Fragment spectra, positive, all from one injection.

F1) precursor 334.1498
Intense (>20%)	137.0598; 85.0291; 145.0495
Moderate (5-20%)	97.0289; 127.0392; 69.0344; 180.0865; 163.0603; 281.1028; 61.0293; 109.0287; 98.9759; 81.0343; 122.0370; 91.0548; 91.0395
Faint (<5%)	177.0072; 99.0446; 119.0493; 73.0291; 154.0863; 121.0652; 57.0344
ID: Likely formula C14H20O8 ([M+NH4]+, ion C14H24NO8+). Likely class: Organooxygen compounds. CE 27.5.
Candidates for C14H20O8 [M+NH4]+, with the chance of each: 0.20 2-Hydroxy-4-(2-hydroxyethyl)phenyl-beta-D-glucopyranoside, OCCc1ccc(OC2OC(CO)C(O)C(O)C2O)c(O)c1; 0.09 Cimidahurinine, OCCc1ccc(O)c(OC2OC(CO)C(O)C(O)C2O)c1; 0.71 other
Peak assignments: 281.1028 C14H17O6+ (loss of 2 H2O + NH3); 180.0865 C6H14NO5+ (loss of C8H10O3); 163.0603 C6H11O5+ (loss of C8H13NO3); 145.0495 C6H9O4+ (loss of C8H15NO4); 137.0598 C8H9O2+ (loss of C6H15NO6); 127.0392 C6H7O3+; 109.0287 C6H5O2+; 99.0446 C5H7O2+; 97.0289 C5H5O2+; 91.0548 C7H7+; 91.0395 C3H7O3+; 85.0291 C4H5O2+; 81.0343 C5H5O+; 69.0344 C4H5O+; 61.0293 C2H5O2+

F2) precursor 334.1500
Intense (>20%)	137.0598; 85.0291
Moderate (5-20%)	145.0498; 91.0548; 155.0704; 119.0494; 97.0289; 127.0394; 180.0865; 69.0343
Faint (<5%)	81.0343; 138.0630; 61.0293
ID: Likely formula C14H20O8 ([M+NH4]+, ion C14H24NO8+). Likely class: Organooxygen compounds. CE 27.5.
Candidates for C14H20O8 [M+NH4]+, with the chance of each: 0.20 2-Hydroxy-4-(2-hydroxyethyl)phenyl-beta-D-glucopyranoside, OCCc1ccc(OC2OC(CO)C(O)C(O)C2O)c(O)c1; 0.09 Cimidahurinine, OCCc1ccc(O)c(OC2OC(CO)C(O)C(O)C2O)c1; 0.71 other
Peak assignments: 180.0865 C6H14NO5+ (loss of C8H10O3); 155.0704 C8H11O3+ (loss of C6H13NO5); 145.0498 C6H9O4+ (loss of C8H15NO4); 137.0598 C8H9O2+ (loss of C6H15NO6); 127.0394 C6H7O3+; 119.0494 C8H7O+; 97.0289 C5H5O2+; 91.0548 C7H7+; 85.0291 C4H5O2+; 69.0343 C4H5O+

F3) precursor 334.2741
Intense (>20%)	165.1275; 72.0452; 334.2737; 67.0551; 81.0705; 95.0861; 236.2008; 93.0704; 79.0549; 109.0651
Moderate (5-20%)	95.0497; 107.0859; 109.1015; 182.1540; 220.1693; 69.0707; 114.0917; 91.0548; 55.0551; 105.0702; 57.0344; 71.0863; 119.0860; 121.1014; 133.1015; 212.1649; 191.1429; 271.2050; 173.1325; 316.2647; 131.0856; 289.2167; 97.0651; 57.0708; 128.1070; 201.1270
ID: Composition C21H36NO2+; not identified further. CE 27.5.
Peak assignments: 334.2737 C21H36NO2+ (precursor); 316.2647 C21H34NO+ (loss of H2O); 289.2167 C19H29O2+ (loss of C2H7N); 236.2008 C15H26NO+ (loss of C6H10O); 220.1693 C14H22NO+ (loss of C7H14O); 212.1649 C12H22NO2+ (loss of C9H14); 191.1429 C13H19O+ (loss of C8H17NO); 182.1540 C11H20NO+ (loss of C10H16O); 173.1325 C13H17+ (loss of C8H19NO2); 165.1275 C11H17O+ (loss of C10H19NO); 133.1015 C10H13+; 131.0856 C10H11+; 128.1070 C7H14NO+; 121.1014 C9H13+; 119.0860 C9H11+; 114.0917 C6H12NO+; 109.1015 C8H13+; 109.0651 C7H9O+; 107.0859 C8H11+; 105.0702 C8H9+; 97.0651 C6H9O+; 95.0861 C7H11+; 95.0497 C6H7O+; 93.0704 C7H9+; 91.0548 C7H7+; 81.0705 C6H9+; 79.0549 C6H7+; 72.0452 C3H6NO+; 71.0863 C5H11+; 69.0707 C5H9+; 67.0551 C5H7+; 57.0708 C4H9+; 57.0344 C3H5O+; 55.0551 C4H7+

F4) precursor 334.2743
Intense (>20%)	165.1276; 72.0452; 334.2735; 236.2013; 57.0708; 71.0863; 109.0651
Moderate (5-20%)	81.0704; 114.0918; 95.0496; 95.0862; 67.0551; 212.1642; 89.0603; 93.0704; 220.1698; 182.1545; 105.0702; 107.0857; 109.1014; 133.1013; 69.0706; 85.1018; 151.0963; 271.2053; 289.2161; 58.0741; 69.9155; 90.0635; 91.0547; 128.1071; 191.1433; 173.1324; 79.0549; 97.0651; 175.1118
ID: Composition C21H36NO2+; not identified further. CE 27.5.
Peak assignments: 334.2735 C21H36NO2+ (precursor); 289.2161 C19H29O2+ (loss of C2H7N); 271.2053 C19H27O+ (loss of C2H9NO); 236.2013 C15H26NO+ (loss of C6H10O); 220.1698 C14H22NO+ (loss of C7H14O); 212.1642 C12H22NO2+ (loss of C9H14); 191.1433 C13H19O+ (loss of C8H17NO); 182.1545 C11H20NO+ (loss of C10H16O); 175.1118 C12H15O+ (loss of C9H21NO); 173.1324 C13H17+ (loss of C8H19NO2); 165.1276 C11H17O+ (loss of C10H19NO); 133.1013 C10H13+; 128.1071 C7H14NO+; 114.0918 C6H12NO+; 109.1014 C8H13+; 109.0651 C7H9O+; 107.0857 C8H11+; 105.0702 C8H9+; 97.0651 C6H9O+; 95.0862 C7H11+; 95.0496 C6H7O+; 93.0704 C7H9+; 91.0547 C7H7+; 85.1018 C6H13+; 81.0704 C6H9+; 79.0549 C6H7+; 72.0452 C3H6NO+; 71.0863 C5H11+; 69.0706 C5H9+; 67.0551 C5H7+; 57.0708 C4H9+

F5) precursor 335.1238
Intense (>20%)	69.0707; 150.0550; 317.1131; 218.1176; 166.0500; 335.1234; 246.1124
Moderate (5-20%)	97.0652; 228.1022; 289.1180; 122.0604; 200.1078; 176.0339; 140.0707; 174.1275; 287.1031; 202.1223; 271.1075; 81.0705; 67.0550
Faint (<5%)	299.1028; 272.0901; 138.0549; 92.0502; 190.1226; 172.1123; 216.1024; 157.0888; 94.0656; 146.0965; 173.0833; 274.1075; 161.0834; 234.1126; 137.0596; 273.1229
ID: Composition C16H19N2O6+; not identified further. CE 27.5.
Peak assignments: 335.1234 C16H19N2O6+ (precursor); 317.1131 C16H17N2O5+ (loss of H2O); 299.1028 C16H15N2O4+ (loss of 2 H2O); 289.1180 C15H17N2O4+ (loss of CH2O2); 287.1031 C15H15N2O4+ (loss of CH4O2); 271.1075 C15H15N2O3+ (loss of CH2O2 + H2O); 246.1124 C14H16NO3+ (loss of C2H3NO3); 228.1022 C14H14NO2+ (loss of C2H5NO4); 218.1176 C13H16NO2+ (loss of C3H3NO4); 216.1024 C13H14NO2+ (loss of C3H5NO4); 202.1223 C13H16NO+ (loss of C3H3NO5); 200.1078 C13H14NO+ (loss of C3H5NO5); 190.1226 C12H16NO+ (loss of C4H3NO5); 176.0339 C9H6NO3+ (loss of C7H13NO3); 174.1275 C12H16N+ (loss of C4H3NO6); 172.1123 C12H14N+ (loss of C4H5NO6); 166.0500 C8H8NO3+ (loss of C8H11NO3); 150.0550 C8H8NO2+ (loss of C8H11NO4); 140.0707 C7H10NO2+ (loss of C9H9NO4); 138.0549 C7H8NO2+ (loss of C9H11NO4); 122.0604 C7H8NO+; 97.0652 C6H9O+; 92.0502 C6H6N+; 81.0705 C6H9+; 69.0707 C5H9+; 67.0550 C5H7+

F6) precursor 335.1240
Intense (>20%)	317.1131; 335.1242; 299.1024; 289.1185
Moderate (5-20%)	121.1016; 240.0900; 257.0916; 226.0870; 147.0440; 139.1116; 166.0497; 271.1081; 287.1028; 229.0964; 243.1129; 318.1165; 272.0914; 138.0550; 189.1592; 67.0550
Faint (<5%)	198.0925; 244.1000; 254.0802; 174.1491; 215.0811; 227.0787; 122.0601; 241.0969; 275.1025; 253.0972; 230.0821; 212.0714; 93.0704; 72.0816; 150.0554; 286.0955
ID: Likely formula C16H18N2O6 ([M+H]+, ion C16H19N2O6+). CE 27.5.
Peak assignments: 335.1242 C16H19N2O6+ (precursor); 317.1131 C16H17N2O5+ (loss of H2O); 299.1024 C16H15N2O4+ (loss of 2 H2O); 289.1185 C15H17N2O4+ (loss of CH2O2); 287.1028 C15H15N2O4+ (loss of CH4O2); 275.1025 C14H15N2O4+ (loss of C2H4O2); 272.0914 C15H14NO4+ (loss of CH5NO2); 271.1081 C15H15N2O3+ (loss of CH2O2 + H2O); 257.0916 C14H13N2O3+ (loss of C2H6O3); 253.0972 C15H13N2O2+ (loss of CH6O4); 243.1129 C14H15N2O2+ (loss of C2H4O4); 241.0969 C14H13N2O2+ (loss of C2H6O4); 240.0900 C14H12N2O2+•; 230.0821 C13H12NO3+ (loss of C3H7NO3); 226.0870 C14H12NO2+ (loss of C2H7NO4); 215.0811 C12H11N2O2+ (loss of C4H8O4); 212.0714 C13H10NO2+ (loss of C3H9NO4); 198.0925 C13H12NO+ (loss of C3H7NO5); 166.0497 C8H8NO3+ (loss of C8H11NO3); 150.0554 C8H8NO2+ (loss of C8H11NO4); 147.0440 C9H7O2+ (loss of C7H12N2O4); 139.1116 C9H15O+ (loss of C7H4N2O5); 138.0550 C7H8NO2+ (loss of C9H11NO4); 122.0601 C7H8NO+; 121.1016 C9H13+; 93.0704 C7H9+; 72.0816 C4H10N+; 67.0550 C5H7+

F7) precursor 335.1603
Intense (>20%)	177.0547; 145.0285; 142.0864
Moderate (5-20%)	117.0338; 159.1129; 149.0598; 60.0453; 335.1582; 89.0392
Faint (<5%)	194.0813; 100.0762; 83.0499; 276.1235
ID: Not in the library, but it fragments like N-(4-acetamidobutyl)-3-(4-hydroxy-3-methoxyphenyl)prop-2-enamide (COc1cc(C=CC(=O)NCCCCNC(C)=O)ccc1O) offset by +27.9949 = +CO. Ion C17H23N2O5+, neutral C17H22N2O5. The scaffold is a hypothesis. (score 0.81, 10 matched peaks). CE 27.5.
Peak assignments: 335.1582 C17H23N2O5+ (precursor); 177.0547 C10H9O3+ (loss of C7H14N2O2); 159.1129 C7H15N2O2+ (loss of C10H8O3); 149.0598 C9H9O2+ (loss of C8H14N2O3); 145.0285 C9H5O2+ (loss of C8H18N2O3); 142.0864 C7H12NO2+ (loss of C10H11NO3); 117.0338 C8H5O+; 100.0762 C5H10NO+; 89.0392 C7H5+

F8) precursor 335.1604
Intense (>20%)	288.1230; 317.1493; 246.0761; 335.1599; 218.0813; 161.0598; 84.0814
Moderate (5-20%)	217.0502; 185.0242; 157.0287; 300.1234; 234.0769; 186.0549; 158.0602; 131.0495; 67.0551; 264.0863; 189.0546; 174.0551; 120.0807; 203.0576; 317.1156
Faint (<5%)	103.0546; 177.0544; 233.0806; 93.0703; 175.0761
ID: Likely formula C17H22N2O5 ([M+H]+, ion C17H23N2O5+). CE 27.5.
Candidates for C17H22N2O5 [M+H]+, with the chance of each: 0.11 COc1ccc(C(=O)CCC(=O)O)cc1C(=O)NCC1CCCN1 (in silico); 0.03 COCCCNC(=O)c1cn(C)c(=O)c2cc(OC)c(OC)cc12; 0.86 other
Peak assignments: 335.1599 C17H23N2O5+ (precursor); 317.1493 C17H21N2O4+ (loss of H2O); 300.1234 C17H18NO4+ (loss of H2O + NH3); 288.1230 C16H18NO4+ (loss of CH5NO); 264.0863 C13H14NO5+ (loss of C4H9N); 246.0761 C13H12NO4+ (loss of C4H11NO); 234.0769 C12H12NO4+ (loss of C5H11NO); 233.0806 C13H13O4+ (loss of C4H10N2O); 218.0813 C12H12NO3+ (loss of C5H11NO2); 217.0502 C12H9O4+ (loss of C5H14N2O); 189.0546 C11H9O3+ (loss of C6H14N2O2); 186.0549 C11H8NO2+ (loss of C6H15NO3); 177.0544 C10H9O3+ (loss of C7H14N2O2); 174.0551 C10H8NO2+ (loss of C7H15NO3); 161.0598 C10H9O2+ (loss of C7H14N2O3); 158.0602 C10H8NO+ (loss of C7H15NO4); 131.0495 C9H7O+; 120.0807 C8H10N+; 103.0546 C8H7+; 84.0814 C5H10N+; 67.0551 C5H7+

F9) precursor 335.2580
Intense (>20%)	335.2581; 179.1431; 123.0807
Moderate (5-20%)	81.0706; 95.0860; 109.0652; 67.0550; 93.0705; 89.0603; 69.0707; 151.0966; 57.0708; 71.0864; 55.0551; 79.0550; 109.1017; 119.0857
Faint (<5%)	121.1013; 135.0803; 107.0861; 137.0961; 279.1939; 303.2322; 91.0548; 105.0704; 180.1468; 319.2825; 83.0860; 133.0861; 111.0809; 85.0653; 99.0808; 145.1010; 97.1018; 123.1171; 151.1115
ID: Composition C21H35O3+; not identified further. CE 27.5.
Peak assignments: 335.2581 C21H35O3+ (precursor); 303.2322 C20H31O2+ (loss of CH4O); 179.1431 C12H19O+ (loss of C9H16O2); 137.0961 C9H13O+ (loss of C12H22O2); 135.0803 C9H11O+; 123.0807 C8H11O+; 121.1013 C9H13+; 119.0857 C9H11+; 111.0809 C7H11O+; 109.1017 C8H13+; 109.0652 C7H9O+; 107.0861 C8H11+; 105.0704 C8H9+; 95.0860 C7H11+; 93.0705 C7H9+; 91.0548 C7H7+; 85.0653 C5H9O+; 83.0860 C6H11+; 81.0706 C6H9+; 79.0550 C6H7+; 71.0864 C5H11+; 69.0707 C5H9+; 67.0550 C5H7+; 57.0708 C4H9+; 55.0551 C4H7+

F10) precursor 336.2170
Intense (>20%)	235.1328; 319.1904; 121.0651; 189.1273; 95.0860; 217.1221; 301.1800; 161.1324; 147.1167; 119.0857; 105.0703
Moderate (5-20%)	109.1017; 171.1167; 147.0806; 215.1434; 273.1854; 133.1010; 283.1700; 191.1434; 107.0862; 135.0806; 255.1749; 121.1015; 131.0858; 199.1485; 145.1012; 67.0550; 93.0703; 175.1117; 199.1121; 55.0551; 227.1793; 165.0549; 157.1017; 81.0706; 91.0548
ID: Likely formula C19H26O4 ([M+NH4]+, ion C19H30NO4+). CE 27.5.
Candidates for C19H26O4 [M+NH4]+, with the chance of each: 0.07 CC1CCC2C(C)CC3C4C(C)(C)OC(=O)C4(C)C(=O)C23C1=O; 0.04 elisabanolide, CC1CCC2C(C)C3CC2(C1=O)C(=O)C1(C)C(=O)OC(C)(C)C31; 0.89 other
Peak assignments: 319.1904 C19H27O4+ (loss of NH3); 301.1800 C19H25O3+ (loss of H2O + NH3); 283.1700 C19H23O2+ (loss of 2 H2O + NH3); 273.1854 C18H25O2+ (loss of CH5NO2); 255.1749 C18H23O+ (loss of CH7NO3); 235.1328 C14H19O3+ (loss of C5H11NO); 227.1793 C17H23+ (loss of C2H7NO4); 217.1221 C14H17O2+ (loss of C5H13NO2); 215.1434 C15H19O+ (loss of C4H11NO3); 199.1485 C15H19+ (loss of C4H11NO4); 191.1434 C13H19O+ (loss of C6H11NO3); 189.1273 C13H17O+ (loss of C6H13NO3); 175.1117 C12H15O+ (loss of C7H15NO3); 171.1167 C13H15+ (loss of C6H15NO4); 165.0549 C9H9O3+ (loss of C10H21NO); 161.1324 C12H17+ (loss of C7H13NO4); 157.1017 C12H13+ (loss of C7H17NO4); 147.1167 C11H15+ (loss of C8H15NO4); 147.0806 C10H11O+ (loss of C9H19NO3); 145.1012 C11H13+ (loss of C8H17NO4); 135.0806 C9H11O+; 133.1010 C10H13+; 131.0858 C10H11+; 121.1015 C9H13+; 121.0651 C8H9O+; 119.0857 C9H11+; 109.1017 C8H13+; 107.0862 C8H11+; 105.0703 C8H9+; 95.0860 C7H11+; 93.0703 C7H9+; 91.0548 C7H7+; 81.0706 C6H9+; 67.0550 C5H7+; 55.0551 C4H7+

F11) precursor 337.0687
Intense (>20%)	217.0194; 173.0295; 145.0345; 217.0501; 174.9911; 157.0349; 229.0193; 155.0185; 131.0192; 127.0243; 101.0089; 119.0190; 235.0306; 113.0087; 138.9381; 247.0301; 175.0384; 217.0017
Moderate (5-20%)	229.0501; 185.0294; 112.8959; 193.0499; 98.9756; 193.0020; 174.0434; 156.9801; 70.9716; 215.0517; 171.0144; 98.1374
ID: Not annotated. CE 27.5.

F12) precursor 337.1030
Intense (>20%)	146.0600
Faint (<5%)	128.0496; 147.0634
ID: Level 4: C15H16N2O7 | [M+H]+. CE 27.5.
Peak assignments: 146.0600 C9H8NO+ (loss of C6H9NO6); 128.0496 C9H6N+

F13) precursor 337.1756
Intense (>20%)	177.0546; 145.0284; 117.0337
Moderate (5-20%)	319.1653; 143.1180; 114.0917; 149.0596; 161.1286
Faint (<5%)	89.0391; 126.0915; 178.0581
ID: Likely formula C17H24N2O5 ([M+H]+, ion C17H25N2O5+). CE 27.5.
Candidates for C17H24N2O5 [M+H]+, with the chance of each: 0.21 COc1cc(C=CC(=O)NCCCNCCCC(=O)O)ccc1O (in silico); 0.79 other
Peak assignments: 319.1653 C17H23N2O4+ (loss of H2O); 177.0546 C10H9O3+ (loss of C7H16N2O2); 161.1286 C7H17N2O2+ (loss of C10H8O3); 149.0596 C9H9O2+ (loss of C8H16N2O3); 145.0284 C9H5O2+ (loss of C8H20N2O3); 143.1180 C7H15N2O+ (loss of C10H10O4); 117.0337 C8H5O+; 114.0917 C6H12NO+; 89.0391 C7H5+

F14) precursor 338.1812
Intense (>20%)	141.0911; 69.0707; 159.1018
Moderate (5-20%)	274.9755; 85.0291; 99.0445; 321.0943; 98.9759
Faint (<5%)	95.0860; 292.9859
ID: Likely formula C14H24O8 ([M+NH4]+, ion C14H28NO8+). CE 27.5.
Peak assignments: 159.1018 C8H15O3+ (loss of C6H13NO5); 141.0911 C8H13O2+ (loss of C6H15NO6); 99.0445 C5H7O2+; 95.0860 C7H11+; 85.0291 C4H5O2+; 69.0707 C5H9+

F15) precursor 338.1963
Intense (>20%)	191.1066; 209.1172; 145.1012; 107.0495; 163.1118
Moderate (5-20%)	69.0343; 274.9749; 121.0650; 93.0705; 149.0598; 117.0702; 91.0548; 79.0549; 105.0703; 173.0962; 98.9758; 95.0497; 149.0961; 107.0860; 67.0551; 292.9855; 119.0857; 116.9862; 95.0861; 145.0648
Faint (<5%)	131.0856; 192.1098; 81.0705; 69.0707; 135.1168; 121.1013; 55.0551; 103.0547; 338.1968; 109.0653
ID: Likely formula C18H24O5 ([M+NH4]+, ion C18H28NO5+). CE 27.5.
Peak assignments: 338.1968 C18H28NO5+ (precursor); 209.1172 C12H17O3+ (loss of C6H11NO2); 191.1066 C12H15O2+ (loss of C6H13NO3); 173.0962 C12H13O+ (loss of C6H15NO4); 163.1118 C11H15O+ (loss of C7H13NO4); 149.0961 C10H13O+ (loss of C8H15NO4); 149.0598 C9H9O2+ (loss of C9H19NO3); 145.1012 C11H13+ (loss of C7H15NO5); 145.0648 C10H9O+ (loss of C8H19NO4); 135.1168 C10H15+; 131.0856 C10H11+; 121.0650 C8H9O+; 119.0857 C9H11+; 117.0702 C9H9+; 107.0860 C8H11+; 107.0495 C7H7O+; 105.0703 C8H9+; 95.0861 C7H11+; 95.0497 C6H7O+; 93.0705 C7H9+; 91.0548 C7H7+; 81.0705 C6H9+; 79.0549 C6H7+; 69.0707 C5H9+; 69.0343 C4H5O+; 67.0551 C5H7+

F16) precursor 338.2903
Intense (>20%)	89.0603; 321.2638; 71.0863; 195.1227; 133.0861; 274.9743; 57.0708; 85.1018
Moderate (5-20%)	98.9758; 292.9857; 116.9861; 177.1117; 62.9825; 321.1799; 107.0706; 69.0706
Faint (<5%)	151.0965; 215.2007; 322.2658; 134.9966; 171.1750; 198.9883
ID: Likely formula C17H36O5 ([M+NH4]+, ion C17H40NO5+). Likely class: Organooxygen compounds. CE 27.5.
Candidates for C17H36O5 [M+NH4]+, with the chance of each: 0.29 2-[2-[2-(2-nonoxyethoxy)ethoxy]ethoxy]ethanol, CCCCCCCCCOCCOCCOCCOCCO; 0.18 2-[2-[2-[2-(7-methyloctoxy)ethoxy]ethoxy]ethoxy]ethanol, CC(C)CCCCCCOCCOCCOCCOCCO; 0.09 2-[2-[2-[2-(6-methyloctoxy)ethoxy]ethoxy]ethoxy]ethanol, CCC(C)CCCCCOCCOCCOCCOCCO; 0.44 other
Peak assignments: 321.2638 C17H37O5+ (loss of NH3); 195.1227 C8H19O5+ (loss of C9H21N); 151.0965 C6H15O4+ (loss of C11H25NO); 107.0706 C4H11O3+; 85.1018 C6H13+; 71.0863 C5H11+; 69.0706 C5H9+; 57.0708 C4H9+

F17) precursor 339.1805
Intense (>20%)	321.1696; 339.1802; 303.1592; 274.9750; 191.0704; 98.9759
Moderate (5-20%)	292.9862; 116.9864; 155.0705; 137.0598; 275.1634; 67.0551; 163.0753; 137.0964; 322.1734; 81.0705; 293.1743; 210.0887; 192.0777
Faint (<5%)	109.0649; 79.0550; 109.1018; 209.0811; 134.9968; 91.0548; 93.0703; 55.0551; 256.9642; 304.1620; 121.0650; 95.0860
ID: Likely formula C18H26O6 ([M+H]+, ion C18H27O6+). CE 27.5.
Peak assignments: 339.1802 C18H27O6+ (precursor); 321.1696 C18H25O5+ (loss of H2O); 303.1592 C18H23O4+ (loss of 2 H2O); 293.1743 C17H25O4+ (loss of CH2O2); 209.0811 C11H13O4+ (loss of C7H14O2); 191.0704 C11H11O3+ (loss of C7H16O3); 163.0753 C10H11O2+ (loss of C8H16O4); 155.0705 C8H11O3+ (loss of C10H16O3); 137.0964 C9H13O+; 137.0598 C8H9O2+; 109.1018 C8H13+; 109.0649 C7H9O+; 93.0703 C7H9+; 91.0548 C7H7+; 81.0705 C6H9+; 79.0550 C6H7+; 67.0551 C5H7+

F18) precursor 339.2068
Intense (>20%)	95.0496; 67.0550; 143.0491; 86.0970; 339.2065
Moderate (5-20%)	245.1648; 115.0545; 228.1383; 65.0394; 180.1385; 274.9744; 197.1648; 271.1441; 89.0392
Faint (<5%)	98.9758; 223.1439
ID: Likely formula C21H26N2O2 ([M+H]+, ion C21H27N2O2+). CE 27.5.
Peak assignments: 339.2065 C21H27N2O2+ (precursor); 271.1441 C16H19N2O2+ (loss of C5H8); 245.1648 C15H21N2O+ (loss of C6H6O); 228.1383 C15H18NO+ (loss of C6H9NO); 197.1648 C11H21N2O+ (loss of C10H6O); 180.1385 C11H18NO+ (loss of C10H9NO); 143.0491 C10H7O+ (loss of C11H20N2O); 115.0545 C9H7+; 95.0496 C6H7O+; 89.0392 C7H5+; 86.0970 C5H12N+; 67.0550 C5H7+; 65.0394 C5H5+

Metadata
Species named by the depositors: Sagittaria trifolia
Acquired on: Q Exactive
Study: Reference metabolome of Sagittaria trifolia, several tissues, redundant spectra removed
